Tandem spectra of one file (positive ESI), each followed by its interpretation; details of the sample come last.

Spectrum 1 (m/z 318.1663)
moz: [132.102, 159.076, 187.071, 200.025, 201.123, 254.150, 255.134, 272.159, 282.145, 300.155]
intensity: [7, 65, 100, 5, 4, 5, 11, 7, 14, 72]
label: ["C6H14NO2+ (C7H10N2O4 lost)", "C6H11N2O3+ (C7H13NO3 lost)", "C7H11N2O4+ (C6H13NO2 lost)", null, "C9H17N2O3+ (C4H7NO3 lost)", "C12H20N3O3+ (CH2O2 + H2O lost)", "C12H19N2O4+ (CH5NO2 lost)", "C12H22N3O4+ (CH2O2 lost)", "C13H20N3O4+ (2 H2O lost)", "C13H22N3O5+ (H2O lost)"]
Interpretation: C13H24N3O6+; most likely C13H23N3O6 as [M+H]+. No structure assigned. (p = 0.97). Retention 4.0 min.

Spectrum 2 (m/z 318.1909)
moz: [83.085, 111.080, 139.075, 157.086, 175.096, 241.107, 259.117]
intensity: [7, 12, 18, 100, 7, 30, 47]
label: ["C6H11+", "C7H11O+", "C8H11O2+ (C7H17NO4 lost)", "C8H13O3+ (C7H15NO3 lost)", "C8H15O4+ (C7H13NO2 lost)", "C12H17O5+ (C3H11NO lost)", "C12H19O6+ (C3H9N lost)"]
Interpretation: Ion formula C15H28NO6+; adduct and structure open. Likely class: Fatty Acyls. (p = 1.00). Retention 4.7 min.

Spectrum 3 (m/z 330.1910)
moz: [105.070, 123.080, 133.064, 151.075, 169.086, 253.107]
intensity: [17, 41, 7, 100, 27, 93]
label: ["C8H9+", "C8H11O+", "C9H9O+ (C7H19NO5 lost)", "C9H11O2+ (C7H17NO4 lost)", "C9H13O3+ (C7H15NO3 lost)", "C13H17O5+ (C3H11NO lost)"]
Interpretation: Ion formula C16H28NO6+; adduct and structure open. Likely class: Fatty Acyls. (p = 1.00). Retention 4.9 min.

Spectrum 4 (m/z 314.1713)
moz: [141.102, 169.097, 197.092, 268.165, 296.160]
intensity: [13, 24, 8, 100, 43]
label: ["C7H13N2O+ (C7H11NO4 lost)", "C8H13N2O2+ (C6H11NO3 lost)", "C9H13N2O3+ (C5H11NO2 lost)", "C13H22N3O3+ (CH2O2 lost)", "C14H22N3O4+ (H2O lost)"]
Interpretation: C14H24N3O5+; most likely C14H23N3O5 as [M+H]+. No structure assigned. Likely class: Carboxylic acids and derivatives. (p = 0.99). Retention 5.0 min.
Chance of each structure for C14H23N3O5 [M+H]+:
  CCC1(CC)NC(=O)N(CC(=O)NC(C(=O)O)C(C)C)C1=O (13%)
  none of these (87%)

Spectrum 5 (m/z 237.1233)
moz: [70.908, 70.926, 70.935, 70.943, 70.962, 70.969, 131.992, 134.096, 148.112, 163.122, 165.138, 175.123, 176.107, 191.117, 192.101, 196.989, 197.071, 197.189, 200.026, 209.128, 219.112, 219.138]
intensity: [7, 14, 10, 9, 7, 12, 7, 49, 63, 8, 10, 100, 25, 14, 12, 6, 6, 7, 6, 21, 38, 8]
label: [null, null, null, null, null, null, null, "C9H12N+ (C3H5NO3 lost)", "C10H14N+ (C2H3NO3 lost)", "C10H15N2+ (C2H2O3 lost)", "C10H17N2+ (C2O3 lost)", "C11H15N2+ (CH2O3 lost)", "C11H14NO+ (CH3NO2 lost)", "C11H15N2O+ (CH2O2 lost)", "C11H14NO2+ (CH3NO lost)", null, null, null, null, "C11H17N2O2+ (CO lost)", "C12H15N2O2+ (H2O lost)", null]
Interpretation: C12H17N2O3+; most likely C12H16N2O3 as [M+H]+. No structure assigned. (p = 0.84). Retention 5.2 min.

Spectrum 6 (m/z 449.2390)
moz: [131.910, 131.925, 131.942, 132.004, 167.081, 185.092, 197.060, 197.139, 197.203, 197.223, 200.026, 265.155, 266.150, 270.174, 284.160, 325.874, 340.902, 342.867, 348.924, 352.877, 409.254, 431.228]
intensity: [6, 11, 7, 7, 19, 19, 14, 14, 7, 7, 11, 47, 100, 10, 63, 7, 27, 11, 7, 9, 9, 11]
label: [null, null, null, null, "C8H11N2O2+", "C8H13N2O3+", null, "C9H17N4O+", null, null, null, "C14H21N2O3+ (C8H12N2O3 lost)", "C13H20N3O3+ (C9H13NO3 lost)", null, "C13H22N3O4+ (C9H11NO2 lost)", null, null, null, null, null, null, "C22H31N4O5+ (H2O lost)"]
Interpretation: Ion formula C22H33N4O6+; adduct and structure open. (p = 0.98). Retention 5.4 min.

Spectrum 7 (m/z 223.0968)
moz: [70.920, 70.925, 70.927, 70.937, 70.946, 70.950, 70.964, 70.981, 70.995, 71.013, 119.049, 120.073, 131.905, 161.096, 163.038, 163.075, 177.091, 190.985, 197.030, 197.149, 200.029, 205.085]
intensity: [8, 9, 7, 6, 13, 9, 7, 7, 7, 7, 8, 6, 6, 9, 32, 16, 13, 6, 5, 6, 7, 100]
label: [null, null, null, null, null, null, null, null, null, "C3H3O2+ (C9H12O2 lost)", "C8H7O+ (C4H8O3 lost)", null, null, "C11H13O+ (CH2O3 lost)", "C9H7O3+ (C3H8O lost)", "C10H11O2+ (C2H4O2 lost)", "C11H13O2+ (CH2O2 lost)", null, null, null, null, "C12H13O3+ (H2O lost)"]
Interpretation: Ion formula C12H15O4+; adduct and structure open. (p = 0.99). Retention 5.4 min.

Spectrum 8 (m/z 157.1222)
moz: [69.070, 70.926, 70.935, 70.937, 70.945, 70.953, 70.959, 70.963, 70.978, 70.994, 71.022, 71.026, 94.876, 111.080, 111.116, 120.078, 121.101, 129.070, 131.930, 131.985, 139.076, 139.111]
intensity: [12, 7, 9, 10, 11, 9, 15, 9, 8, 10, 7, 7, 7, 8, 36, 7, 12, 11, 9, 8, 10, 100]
label: ["C5H9+ (C4H8O2 lost)", null, null, null, null, null, null, null, null, null, null, null, null, "C7H11O+ (C2H6O lost)", "C8H15+ (CH2O2 lost)", null, "C9H13+ (2 H2O lost)", null, null, null, null, "C9H15O+ (H2O lost)"]
Interpretation: Ion formula C9H17O2+; adduct and structure open. (p = 0.99). Retention 5.5 min.
Chance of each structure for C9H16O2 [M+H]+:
  Delta-nonalactone, CCCCC1CCCC(=O)O1 (21%)
  Allyl 2-ethylbutyrate, C=CCOC(=O)C(CC)CC (12%)
  ethyl 2-heptenoate, CCCCC=CC(=O)OCC (5%)
  none of these (62%)

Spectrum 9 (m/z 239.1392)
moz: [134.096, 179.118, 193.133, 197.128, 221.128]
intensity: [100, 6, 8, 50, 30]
label: ["C9H12N+ (C3H7NO3 lost)", "C10H15N2O+ (C2H4O2 lost)", "C11H17N2O+ (CH2O2 lost)", "C10H17N2O2+ (C2H2O lost)", "C12H17N2O2+ (H2O lost)"]
Interpretation: Ion formula C12H19N2O3+; adduct and structure open. Likely class: Carboxylic acids and derivatives. (p = 0.99). Retention 5.6 min.

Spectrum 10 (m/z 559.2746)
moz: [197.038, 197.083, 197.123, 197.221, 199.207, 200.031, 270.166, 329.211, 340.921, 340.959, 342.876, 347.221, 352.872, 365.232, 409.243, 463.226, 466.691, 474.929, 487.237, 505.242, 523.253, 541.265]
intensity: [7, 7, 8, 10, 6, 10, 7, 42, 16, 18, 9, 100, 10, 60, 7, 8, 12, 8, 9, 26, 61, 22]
label: [null, null, null, null, null, null, null, "C21H29O3+", null, null, null, "C21H31O4+", null, "C21H33O5+ (C6H10O7 lost)", "C19H37O9+ (C8H6O3 lost)", null, null, null, null, "C27H37O9+ (3 H2O lost)", "C27H39O10+ (2 H2O lost)", "C27H41O11+ (H2O lost)"]
Interpretation: Ion formula C27H43O12+; adduct and structure open. (p = 0.99). Retention 5.7 min.

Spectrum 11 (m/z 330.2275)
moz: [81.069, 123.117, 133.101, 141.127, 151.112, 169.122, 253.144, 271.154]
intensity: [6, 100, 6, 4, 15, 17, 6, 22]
label: ["C6H9+", "C9H15+", "C10H13+ (C7H19NO5 lost)", "C9H17O+ (C8H15NO4 lost)", "C10H15O+ (C7H17NO4 lost)", "C10H17O2+ (C7H15NO3 lost)", null, "C14H23O5+ (C3H9N lost)"]
Interpretation: Ion formula C17H32NO5+; adduct and structure open. (p = 0.99). Retention 5.9 min.

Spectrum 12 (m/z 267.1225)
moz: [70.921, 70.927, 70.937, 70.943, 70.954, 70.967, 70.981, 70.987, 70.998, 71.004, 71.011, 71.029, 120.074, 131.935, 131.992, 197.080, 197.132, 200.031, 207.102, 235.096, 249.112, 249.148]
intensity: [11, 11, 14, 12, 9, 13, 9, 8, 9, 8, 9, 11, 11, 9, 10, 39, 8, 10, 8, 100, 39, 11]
label: [null, null, null, null, null, null, null, null, null, null, null, null, null, null, null, "C10H13O4+ (C4H6O lost)", null, null, null, "C13H15O4+ (CH4O lost)", "C14H17O4+ (H2O lost)", null]
Interpretation: Ion formula C14H19O5+; adduct and structure open. (p = 0.97). Retention 5.9 min.

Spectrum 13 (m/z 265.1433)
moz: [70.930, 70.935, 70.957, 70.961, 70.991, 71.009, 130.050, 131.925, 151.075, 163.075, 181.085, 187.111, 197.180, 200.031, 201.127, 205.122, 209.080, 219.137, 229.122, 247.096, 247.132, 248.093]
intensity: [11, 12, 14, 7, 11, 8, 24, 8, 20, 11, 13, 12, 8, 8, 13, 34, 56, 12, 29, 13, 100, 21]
label: [null, null, null, null, null, null, null, null, "C9H11O2+ (C6H10O2 lost)", "C10H11O2+ (C5H10O2 lost)", "C10H13O3+ (C5H8O lost)", "C13H15O+ (C2H6O3 lost)", null, null, "C14H17O+ (CH2O2 + H2O lost)", "C13H17O2+ (C2H4O2 lost)", "C11H13O4+ (C4H8 lost)", "C14H19O2+ (CH2O2 lost)", "C15H17O2+ (2 H2O lost)", null, "C15H19O3+ (H2O lost)", null]
Interpretation: Ion formula C15H21O4+; adduct and structure open. (p = 0.99). Retention 6.0 min.
Chance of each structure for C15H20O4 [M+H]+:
  Peruvin, C=C1C(=O)OC2CC(C)C3(O)CCC(=O)C3(C)CC12 (6%)
  Istanbulin A, CC1=C2CC3(C)C(C)CCC(=O)C3CC2(O)OC1=O (4%)
  none of these (90%)

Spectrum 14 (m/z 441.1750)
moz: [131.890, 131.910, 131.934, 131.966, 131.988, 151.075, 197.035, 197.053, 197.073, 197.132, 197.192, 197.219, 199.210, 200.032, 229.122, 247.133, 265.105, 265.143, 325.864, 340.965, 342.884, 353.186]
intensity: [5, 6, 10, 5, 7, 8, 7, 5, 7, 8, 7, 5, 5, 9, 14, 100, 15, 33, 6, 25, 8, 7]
label: [null, null, null, null, null, "C9H11O2+", null, null, null, "C15H17+", null, null, null, null, "C15H17O2+", "C15H19O3+ (C6H10O7 lost)", "C14H17O5+ (C7H12O5 lost)", "C15H21O4+ (C6H8O6 lost)", null, null, null, null]
Interpretation: Ion formula C21H29O10+; adduct and structure open. (p = 0.96). Retention 6.0 min.

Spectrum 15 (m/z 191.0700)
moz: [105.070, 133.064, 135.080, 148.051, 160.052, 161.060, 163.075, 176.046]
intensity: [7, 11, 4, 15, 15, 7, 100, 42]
label: ["C8H9+ (C3H2O3 lost)", "C9H9O+ (C2H2O2 lost)", "C9H11O+ (C2O2 lost)", "C9H8O2+•", "C10H8O2+•", "C10H9O2+ (CH2O lost)", "C10H11O2+ (CO lost)", "C10H8O3+•"]
Interpretation: Ion formula C11H11O3+; adduct and structure open. Likely class: Cinnamic acids and derivatives. (p = 1.00). Retention 6.1 min.

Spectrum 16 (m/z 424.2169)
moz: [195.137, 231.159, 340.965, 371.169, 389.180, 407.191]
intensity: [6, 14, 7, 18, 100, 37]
label: ["C12H19O2+", "C12H23O4+ (C6H11NO6 lost)", null, "C18H27O8+ (2 H2O + NH3 lost)", "C18H29O9+ (H2O + NH3 lost)", "C18H31O10+ (NH3 lost)"]
Interpretation: C18H34NO10+; most likely C18H30O10 as [M+NH4]+. No structure assigned. (p = 0.92). Retention 6.4 min.

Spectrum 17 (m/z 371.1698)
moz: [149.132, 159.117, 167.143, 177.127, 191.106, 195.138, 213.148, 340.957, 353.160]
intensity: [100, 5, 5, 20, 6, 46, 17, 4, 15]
label: ["C11H17+", "C12H15+", "C11H19O+", "C12H17O+ (C6H10O7 lost)", "C12H15O2+ (C6H12O6 lost)", "C12H19O2+ (C6H8O6 lost)", "C12H21O3+ (C6H6O5 lost)", null, "C18H25O7+ (H2O lost)"]
Interpretation: Ion formula C18H27O8+; adduct and structure open. (p = 1.00). Retention 6.4 min.

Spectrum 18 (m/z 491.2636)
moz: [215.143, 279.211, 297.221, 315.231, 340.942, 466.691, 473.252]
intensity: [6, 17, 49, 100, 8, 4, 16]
label: ["C15H19O+", "C21H27+", "C21H29O+ (C6H10O7 lost)", "C21H31O2+ (C6H8O6 lost)", null, null, "C27H37O7+ (H2O lost)"]
Interpretation: Ion formula C27H39O8+; adduct and structure open. (p = 0.99). Retention 6.5 min.

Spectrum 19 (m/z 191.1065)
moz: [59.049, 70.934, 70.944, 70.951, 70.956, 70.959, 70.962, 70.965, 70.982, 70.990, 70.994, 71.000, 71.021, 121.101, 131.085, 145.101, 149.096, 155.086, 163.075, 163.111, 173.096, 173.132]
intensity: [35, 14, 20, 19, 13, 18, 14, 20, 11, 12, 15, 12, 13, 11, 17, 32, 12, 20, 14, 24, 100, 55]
label: ["C3H7O+ (C9H8O lost)", null, null, null, null, null, null, null, null, null, null, null, null, "C9H13+ (C3H2O2 lost)", "C10H11+ (C2H4O2 lost)", "C11H13+ (CH2O2 lost)", "C10H13O+ (C2H2O lost)", "C12H11+ (2 H2O lost)", "C10H11O2+ (C2H4 lost)", "C11H15O+ (CO lost)", "C12H13O+ (H2O lost)", null]
Interpretation: Ion formula C12H15O2+; adduct and structure open. (p = 0.99). Retention 7.0 min.
Chance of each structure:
  Butylphthalide, CCCCC1OC(=O)c2ccccc21 as [M+H]+ (30%)
  Chaetopenoid F, CC1C(=O)C=CC2=CC(O)C(O)CC21C as [M+H-H2O]+ (4%)
  none of these (66%)

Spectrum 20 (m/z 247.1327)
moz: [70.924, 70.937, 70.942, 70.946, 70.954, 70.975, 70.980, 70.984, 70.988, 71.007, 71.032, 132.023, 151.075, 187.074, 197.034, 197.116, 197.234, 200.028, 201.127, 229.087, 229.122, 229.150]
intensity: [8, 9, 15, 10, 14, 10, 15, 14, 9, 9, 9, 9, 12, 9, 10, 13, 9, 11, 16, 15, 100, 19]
label: [null, null, null, null, null, null, null, null, null, null, null, null, "C9H11O2+ (C6H8O lost)", "C12H11O2+ (C3H8O lost)", null, "C11H17O3+ (C4H2 lost)", null, null, "C14H17O+ (CH2O2 lost)", null, "C15H17O2+ (H2O lost)", null]
Interpretation: Ion formula C15H19O3+; adduct and structure open. (p = 1.00). Retention 7.0 min.

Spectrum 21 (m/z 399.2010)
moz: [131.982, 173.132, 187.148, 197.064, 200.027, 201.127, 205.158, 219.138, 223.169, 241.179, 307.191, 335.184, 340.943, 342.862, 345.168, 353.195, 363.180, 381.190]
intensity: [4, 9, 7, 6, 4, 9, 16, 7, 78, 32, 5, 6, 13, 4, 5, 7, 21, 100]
label: [null, "C13H17+", "C14H19+", null, null, "C14H17O+ (C6H14O7 lost)", "C14H21O+ (C6H10O7 lost)", "C14H19O2+ (C6H12O6 lost)", "C14H23O2+ (C6H8O6 lost)", "C14H25O3+ (C6H6O5 lost)", null, "C19H27O5+ (CH2O2 + H2O lost)", null, null, "C20H25O5+ (3 H2O lost)", "C19H29O6+ (CH2O2 lost)", "C20H27O6+ (2 H2O lost)", "C20H29O7+ (H2O lost)"]
Interpretation: C20H31O8+; most likely C20H30O8 as [M+H]+. No structure assigned. (p = 0.71). Retention 7.2 min.

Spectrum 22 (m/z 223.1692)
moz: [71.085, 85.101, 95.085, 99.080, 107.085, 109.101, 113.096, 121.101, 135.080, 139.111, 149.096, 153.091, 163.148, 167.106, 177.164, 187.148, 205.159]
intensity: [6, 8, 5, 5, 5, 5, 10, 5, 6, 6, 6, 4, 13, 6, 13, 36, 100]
label: ["C5H11+ (C9H12O2 lost)", "C6H13+ (C8H10O2 lost)", "C7H11+ (C7H12O2 lost)", "C6H11O+ (C8H12O lost)", "C8H11+ (C6H12O2 lost)", "C8H13+ (C6H10O2 lost)", "C7H13O+ (C7H10O lost)", "C9H13+ (C5H10O2 lost)", "C9H11O+ (C5H12O lost)", "C9H15O+ (C5H8O lost)", "C10H13O+ (C4H10O lost)", "C9H13O2+ (C5H10 lost)", "C12H19+ (C2H4O2 lost)", "C10H15O2+ (C4H8 lost)", "C13H21+ (CH2O2 lost)", "C14H19+ (2 H2O lost)", "C14H21O+ (H2O lost)"]
Interpretation: Ion formula C14H23O2+; adduct and structure open. (p = 1.00). Retention 7.2 min.

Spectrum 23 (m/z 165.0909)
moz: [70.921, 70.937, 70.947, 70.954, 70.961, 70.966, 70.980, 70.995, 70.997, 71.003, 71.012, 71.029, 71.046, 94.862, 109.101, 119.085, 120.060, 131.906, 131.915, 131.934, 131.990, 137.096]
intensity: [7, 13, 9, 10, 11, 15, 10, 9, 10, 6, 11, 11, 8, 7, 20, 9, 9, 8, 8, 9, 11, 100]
label: [null, null, null, null, null, null, null, null, null, null, null, null, null, null, "C8H13+ (C2O2 lost)", "C9H11+ (CH2O2 lost)", null, null, null, null, null, "C9H13O+ (CO lost)"]
Interpretation: Ion formula C10H13O2+; adduct and structure open. (p = 0.97). Retention 7.5 min.

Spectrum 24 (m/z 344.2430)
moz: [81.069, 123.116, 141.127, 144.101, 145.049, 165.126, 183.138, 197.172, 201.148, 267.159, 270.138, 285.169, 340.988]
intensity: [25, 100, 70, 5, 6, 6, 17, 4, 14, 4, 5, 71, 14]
label: ["C6H9+", "C9H15+", "C9H17O+", "C7H14NO2+", "C6H9O4+ (C12H25NO lost)", "C11H17O+ (C7H17NO4 lost)", "C11H19O2+ (C7H15NO3 lost)", null, "C11H21O3+ (C7H13NO2 lost)", "C15H23O4+ (C3H11NO lost)", null, "C15H25O5+ (C3H9N lost)", null]
Interpretation: Ion formula C18H34NO5+; adduct and structure open. (p = 1.00). Retention 7.5 min.

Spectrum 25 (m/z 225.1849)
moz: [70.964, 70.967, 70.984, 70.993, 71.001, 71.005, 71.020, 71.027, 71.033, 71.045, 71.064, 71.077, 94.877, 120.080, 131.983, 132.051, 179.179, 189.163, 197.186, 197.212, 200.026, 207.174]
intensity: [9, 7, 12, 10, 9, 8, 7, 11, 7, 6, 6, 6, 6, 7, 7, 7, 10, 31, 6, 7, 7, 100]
label: [null, null, null, null, null, null, null, null, null, null, null, null, null, null, null, null, "C13H23+ (CH2O2 lost)", "C14H21+ (2 H2O lost)", null, null, null, "C14H23O+ (H2O lost)"]
Interpretation: Ion formula C14H25O2+; adduct and structure open. (p = 0.91). Retention 8.0 min.
Chance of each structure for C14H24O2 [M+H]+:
  CC1(C)C2CCC1(C)C1(CCCC(O)O1)C2 (14%)
  1,3,7,11-tetramethyl-2-oxatricyclo[5.3.1.04,8]undecan-3-ol, CC1C2(C)CCC3C(CCC31C)C(C)(O)O2 (5%)
  8-tert-butyl-4-methyl-1-oxaspiro[4.5]decan-2-one, CC1CC(=O)OC12CCC(C(C)(C)C)CC2 (4%)
  none of these (77%)

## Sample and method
Source: Homo sapiens
Instrument: LTQ Orbitrap
Study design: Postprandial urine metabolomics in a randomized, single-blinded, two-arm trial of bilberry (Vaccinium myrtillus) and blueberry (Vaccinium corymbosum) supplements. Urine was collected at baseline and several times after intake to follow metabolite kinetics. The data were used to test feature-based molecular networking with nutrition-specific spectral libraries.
Sample metadata: material: urine; method: positive ionization, DDA, LTQ Orbitrap; treatment: blueberry (Vaccinium corymbosum) supplement; time: 24 h
Project: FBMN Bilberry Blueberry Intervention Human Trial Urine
